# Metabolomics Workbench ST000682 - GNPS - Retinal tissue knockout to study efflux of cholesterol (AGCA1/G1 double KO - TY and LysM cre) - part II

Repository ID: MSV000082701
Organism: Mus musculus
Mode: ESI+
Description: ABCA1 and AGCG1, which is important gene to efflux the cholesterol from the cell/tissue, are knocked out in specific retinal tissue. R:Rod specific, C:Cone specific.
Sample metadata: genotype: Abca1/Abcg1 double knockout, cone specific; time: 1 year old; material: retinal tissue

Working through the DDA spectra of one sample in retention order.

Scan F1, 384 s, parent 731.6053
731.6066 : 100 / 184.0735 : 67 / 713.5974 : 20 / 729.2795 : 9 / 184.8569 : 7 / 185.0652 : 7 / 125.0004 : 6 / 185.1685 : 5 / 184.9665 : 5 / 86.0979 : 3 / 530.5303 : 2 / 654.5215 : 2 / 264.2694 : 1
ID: sphingomyelin; SM 36:1;O2; C41H83N2O6P; [M+H]+. Only the total of carbons and double bonds is known.
Peak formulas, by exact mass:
  m/z 125.0004 C2H6O4P+
  m/z 184.0735 C5H15NO4P+
  m/z 713.5974 C41H82N2O5P+
  m/z 731.6066 C41H84N2O6P+ precursor

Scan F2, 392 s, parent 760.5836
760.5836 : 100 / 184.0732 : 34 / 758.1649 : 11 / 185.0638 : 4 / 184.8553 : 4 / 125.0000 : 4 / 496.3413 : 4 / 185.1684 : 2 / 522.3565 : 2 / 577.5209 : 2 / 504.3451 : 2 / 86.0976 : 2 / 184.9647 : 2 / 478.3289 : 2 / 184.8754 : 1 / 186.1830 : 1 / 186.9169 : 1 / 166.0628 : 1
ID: Fragments are those of a phosphatidylcholine. Mass fits PC 34:1, C42H82NO8P, as [M+H]+. Only the total of carbons and double bonds is known.
Peak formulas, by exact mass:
  m/z 125.0000 C2H6O4P+
  m/z 184.0732 C5H15NO4P+
  m/z 478.3289 C24H49NO6P+
  m/z 496.3413 C24H51NO7P+
  m/z 504.3451 C26H51NO6P+
  m/z 522.3565 C26H53NO7P+
  m/z 577.5209 C37H69O4+
  m/z 760.5836 C42H83NO8P+ precursor

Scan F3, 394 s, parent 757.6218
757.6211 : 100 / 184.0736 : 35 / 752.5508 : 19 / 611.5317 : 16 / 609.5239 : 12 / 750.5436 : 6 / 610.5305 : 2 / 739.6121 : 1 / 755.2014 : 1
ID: Lipid: SM 38:2;O2 (C43H85N2O6P, [M+H]+). Sum composition; the individual chains are not resolved.
Peak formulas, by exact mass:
  m/z 184.0736 C5H15NO4P+
  m/z 610.5305 C37H73NO3P+
  m/z 757.6211 C43H86N2O6P+ precursor

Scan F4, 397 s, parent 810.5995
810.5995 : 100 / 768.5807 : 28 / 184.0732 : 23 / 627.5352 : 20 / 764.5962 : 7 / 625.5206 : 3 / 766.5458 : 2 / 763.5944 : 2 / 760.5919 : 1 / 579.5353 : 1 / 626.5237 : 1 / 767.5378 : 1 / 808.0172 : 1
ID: PC 38:4, C46H84NO8P, [M+H]+; phosphatidylcholine by its class-specific fragments.
Peak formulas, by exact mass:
  m/z 184.0732 C5H15NO4P+
  m/z 627.5352 C41H71O4+
  m/z 764.5962 C45H83NO6P+
  m/z 810.5995 C46H85NO8P+ precursor

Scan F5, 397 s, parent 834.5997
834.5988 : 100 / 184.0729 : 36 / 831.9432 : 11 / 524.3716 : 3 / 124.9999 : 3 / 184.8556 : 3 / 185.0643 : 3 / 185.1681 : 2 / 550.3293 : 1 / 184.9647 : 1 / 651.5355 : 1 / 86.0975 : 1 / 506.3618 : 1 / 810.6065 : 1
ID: [M+H]+ of PC 40:6, C48H84NO8P (rule-based lipid annotation).
Peak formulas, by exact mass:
  m/z 124.9999 C2H6O4P+
  m/z 184.0729 C5H15NO4P+
  m/z 550.3293 C30H49NO6P+
  m/z 834.5988 C48H85NO8P+ precursor

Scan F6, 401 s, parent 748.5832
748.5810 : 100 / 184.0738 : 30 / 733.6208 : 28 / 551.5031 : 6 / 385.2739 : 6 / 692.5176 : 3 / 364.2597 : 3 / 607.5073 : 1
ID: PC 33:0, C41H82NO8P, [M+H]+; phosphatidylcholine by its class-specific fragments.
Peak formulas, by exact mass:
  m/z 184.0738 C5H15NO4P+
  m/z 364.2597 C18H39NO4P+
  m/z 385.2739 C25H37O3+
  m/z 551.5031 C35H67O4+
  m/z 607.5073 C34H72O6P+
  m/z 748.5810 C41H83NO8P+ precursor

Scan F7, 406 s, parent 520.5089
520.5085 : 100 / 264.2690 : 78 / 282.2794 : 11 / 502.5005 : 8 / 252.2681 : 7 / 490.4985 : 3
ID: The ion is C34H66NO2+. Class: Sphingolipids.
Peak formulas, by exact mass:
  m/z 252.2681 C17H34N+
  m/z 264.2690 C18H34N+
  m/z 282.2794 C18H36NO+
  m/z 502.5005 C34H64NO+
  m/z 520.5085 C34H66NO2+ precursor

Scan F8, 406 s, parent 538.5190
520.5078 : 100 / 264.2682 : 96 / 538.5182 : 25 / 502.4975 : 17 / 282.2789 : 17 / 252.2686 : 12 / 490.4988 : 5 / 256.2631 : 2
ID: Head-group and chain ions give ceramide: Cer 18:1;O2/16:0, C34H67NO3, [M+H]+.
Peak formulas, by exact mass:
  m/z 252.2686 C17H34N+
  m/z 264.2682 C18H34N+
  m/z 282.2789 C18H36NO+
  m/z 490.4988 C33H64NO+
  m/z 502.4975 C34H64NO+
  m/z 520.5078 C34H66NO2+
  m/z 538.5182 C34H68NO3+ precursor
